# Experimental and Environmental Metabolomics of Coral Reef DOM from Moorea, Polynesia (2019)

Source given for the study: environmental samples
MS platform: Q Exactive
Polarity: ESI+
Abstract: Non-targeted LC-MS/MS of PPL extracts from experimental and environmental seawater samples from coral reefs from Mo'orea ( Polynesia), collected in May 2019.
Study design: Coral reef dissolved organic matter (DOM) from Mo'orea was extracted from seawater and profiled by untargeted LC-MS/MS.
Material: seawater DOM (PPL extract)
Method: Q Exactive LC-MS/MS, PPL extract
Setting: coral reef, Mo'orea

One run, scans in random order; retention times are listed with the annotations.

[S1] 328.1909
[83.0857;5% C6H11+, 97.1013;4% C7H13+, 111.1170;4%, 208.0882;8%, 222.1043;14% C16H14O+•, 237.1277;100% C17H17O+ loss of C3H9NO2, 265.1226;68% C18H17O2+ loss of C2H9NO, 283.1329;5% C18H19O3+ loss of C2H7N]
Call: Ion formula C20H26NO3+; adduct and structure open. (p = 1.00). RT = 9.8 min

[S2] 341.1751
[105.0336;10% C7H5O+, 132.0444;11%, 173.0964;13% C12H13O+ loss of C9H12O3, 222.1041;5%, 249.0907;3%, 249.1277;28% C18H17O+ loss of C3H8O3, 250.1354;7%, 251.1436;4%, 277.1225;100% C19H17O2+ loss of C2H8O2, 281.1538;50% C19H21O2+ loss of C2H4O2, 309.1485;10% C20H21O3+ loss of CH4O]
Call: Ion formula C21H25O4+; adduct and structure open. (p = 0.98). RT = 10.5 min

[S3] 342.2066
[76.0759;13% C3H10NO+, 80.9479;4%, 132.0446;6% C8H6NO+, 133.0478;3%, 208.0888;8%, 222.1039;14% C16H14O+•, 237.1276;100% C17H17O+ loss of C4H11NO2, 265.1224;95% C18H17O2+ loss of C3H11NO, 297.1477;6%, 311.2944;19%]
Call: Ion formula C21H28NO3+; adduct and structure open. (p = 0.91). RT = 10.4 min

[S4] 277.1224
[205.0649;2% C15H9O+ loss of C4H8O, 217.1016;2% C17H13+ loss of C2H4O2, 221.0966;2% C16H13O+ loss of C3H4O, 233.0597;7% C16H9O2+ loss of C3H8, 234.1041;2%, 235.1688;3%, 245.0964;1% C18H13O+ loss of CH4O, 246.1044;1%, 247.0761;1% C17H11O2+ loss of C2H6, 248.0835;29% C17H12O2+•, 249.0910;2% C17H13O2+ loss of C2H4, 249.1275;18% C18H17O+ loss of CO, 262.0986;5% C18H14O2+•, 277.1225;100% C19H17O2+ precursor]
Call: Ion formula C19H17O2+; adduct and structure open. (p = 0.97). RT = 10.5 min

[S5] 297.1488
[208.0884;13% C15H12O+•, 222.1042;27% C16H14O+•, 237.1276;100% C17H17O+ loss of C2H4O2, 265.1226;28% C18H17O2+ loss of CH4O]
Call: Ion formula C19H21O3+; adduct and structure open. (p = 0.99). RT = 10.4 min

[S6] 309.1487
[95.0492;7% C6H7O+, 105.0336;100% C7H5O+, 117.0699;10% C9H9+ loss of C11H12O3, 121.0649;8% C8H9O+ loss of C12H12O2, 144.0570;4%, 145.0649;16% C10H9O+ loss of C10H12O2, 145.1012;21% C11H13+ loss of C9H8O3, 173.0962;78% C12H13O+ loss of C8H8O2, 231.1169;4%, 249.1277;21% C18H17O+ loss of C2H4O2, 250.1355;4%, 259.1121;3%, 277.1226;31% C19H17O2+ loss of CH4O, 281.1539;14% C19H21O2+ loss of CO]
Call: Ion formula C20H21O3+; adduct and structure open. (p = 0.99). RT = 10.5 min

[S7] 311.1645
[81.0702;11% C6H9+, 95.0857;14% C7H11+, 107.0857;6% C8H11+, 109.1013;11% C8H13+, 111.0441;7% C6H7O2+, 121.1012;10% C9H13+ loss of C11H10O3, 135.1170;8% C10H15+ loss of C10H8O3, 184.8889;9%, 236.1197;28% C17H16O+•, 250.1356;30% C18H18O+•, 265.1592;100% C19H21O+ loss of CH2O2, 279.2313;7%, 293.1543;26% C20H21O2+ loss of H2O, 311.1662;18% C20H23O3+ precursor]
Call: Ion formula C20H23O3+; adduct and structure open. (p = 1.00). RT = 10.3 min

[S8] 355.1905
[75.0443;62% C3H7O2+, 179.1065;9% C11H15O2+ loss of C11H12O2, 248.1194;9%, 249.1277;9% C18H17O+ loss of C4H10O3, 264.1519;13% C19H20O+•, 265.1226;39% C18H17O2+ loss of C4H10O2, 269.1538;8% C18H21O2+ loss of C4H6O2, 276.1146;42% C19H16O2+•, 277.1230;7% C19H17O2+ loss of C3H10O2, 280.1457;9%, 281.1535;8% C19H21O2+ loss of C3H6O2, 308.1409;100% C20H20O3+•, 323.1642;85% C21H23O3+ loss of CH4O, 355.1896;27% C22H27O4+ precursor]
Call: Ion formula C22H27O4+; adduct and structure open. (p = 0.99). RT = 10.8 min

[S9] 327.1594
[75.0443;6% C3H7O2+, 105.0336;11% C7H5O+, 121.1014;4% C9H13+, 173.0963;6% C12H13O+ loss of C8H10O3, 225.1279;5% C16H17O+ loss of C4H6O3, 237.0910;4%, 238.0993;13% C16H14O2+•, 249.1274;5% C18H17O+ loss of C2H6O3, 253.1226;100% C17H17O2+ loss of C3H6O2, 267.1380;7% C18H19O2+ loss of C2H4O2, 280.1098;6%, 295.1332;13% C19H19O3+ loss of CH4O, 296.2950;10%, 327.1566;12% C20H23O4+ precursor]
Call: Ion formula C20H23O4+; adduct and structure open. (p = 0.98). RT = 10.0 min

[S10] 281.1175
[81.0700;8% C6H9+, 93.0698;8% C7H9+ loss of C11H8O3, 95.0855;7% C7H11+ loss of C11H6O3, 105.0334;5% C7H5O+ loss of C11H12O2, 121.1009;8%, 193.1006;8% C15H13+ loss of C3H4O3, 194.0726;16% C14H10O+•, 221.0963;58% C16H13O+ loss of C2H4O2, 222.1042;11% C16H14O+•, 223.1121;12% C16H15O+ loss of C2H2O2, 249.0912;100% C17H13O2+ loss of CH4O, 253.1224;87% C17H17O2+ loss of CO, 263.1993;6%, 281.1169;19% C18H17O3+ precursor]
Call: Ion formula C18H17O3+; adduct and structure open. (p = 0.99). RT = 10.1 min

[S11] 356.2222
[222.1042;18% C16H14O+•, 251.1433;63% C18H19O+ loss of C4H11NO2, 279.1382;100% C19H19O2+ loss of C3H11NO, 311.1642;8% C20H23O3+ loss of C2H7N]
Call: Ion formula C22H30NO3+; adduct and structure open. (p = 0.99). RT = 10.6 min

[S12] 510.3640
[87.0444;5% C4H7O2+, 97.1012;11% C7H13+, 107.0855;5% C8H11+, 117.0911;8% C6H13O2+, 125.0962;16% C8H13O+, 135.0806;5% C9H11O+, 153.0913;4% C9H13O2+, 203.1275;16% C10H19O4+, 243.1592;100% C13H23O4+]
Call: C25H52NO9+; most likely C25H48O9 as [M+NH4]+. No structure assigned. (p = 0.97). RT = 10.1 min

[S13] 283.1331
[208.0885;15% C15H12O+•, 222.1042;31% C16H14O+•, 237.1277;100% C17H17O+ loss of CH2O2, 265.1226;21% C18H17O2+ loss of H2O]
Call: C18H19O3+; most likely C18H18O3 as [M+H]+. No structure assigned. (p = 0.76). RT = 9.8 min

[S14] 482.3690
[89.0598;22% C4H9O2+, 117.0911;6% C6H13O2+, 133.0860;18% C6H13O3+, 177.1128;4%, 227.2007;100% C14H27O2+, 239.1493;14% C10H23O6+, 283.1756;6% C12H27O7+ loss of C12H25NO]
Call: C24H52NO8+; most likely C24H48O8 as [M+NH4]+. No structure assigned. (p = 0.98). RT = 10.7 min.
Chance of each structure for C24H48O8 [M+NH4]+: CCCCCCCCCCCC(=O)OCCOCCOCCOCCOCCOCCO: 0.47; something else: 0.53

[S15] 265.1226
[80.9479;4%, 95.0853;4% C7H11+ loss of C11H6O2, 101.0597;4%, 102.0633;4%, 105.0700;4% C8H9+ loss of C10H8O2, 107.0852;3%, 128.9529;4%, 135.0801;3%, 207.0806;4%, 208.0883;27% C15H12O+•, 222.1042;70% C16H14O+•, 237.1275;100% C17H17O+ loss of CO, 247.1327;5%, 265.1201;11% C18H17O2+ precursor]
Call: Ion formula C18H17O2+; adduct and structure open. (p = 0.99). RT = 9.8 min
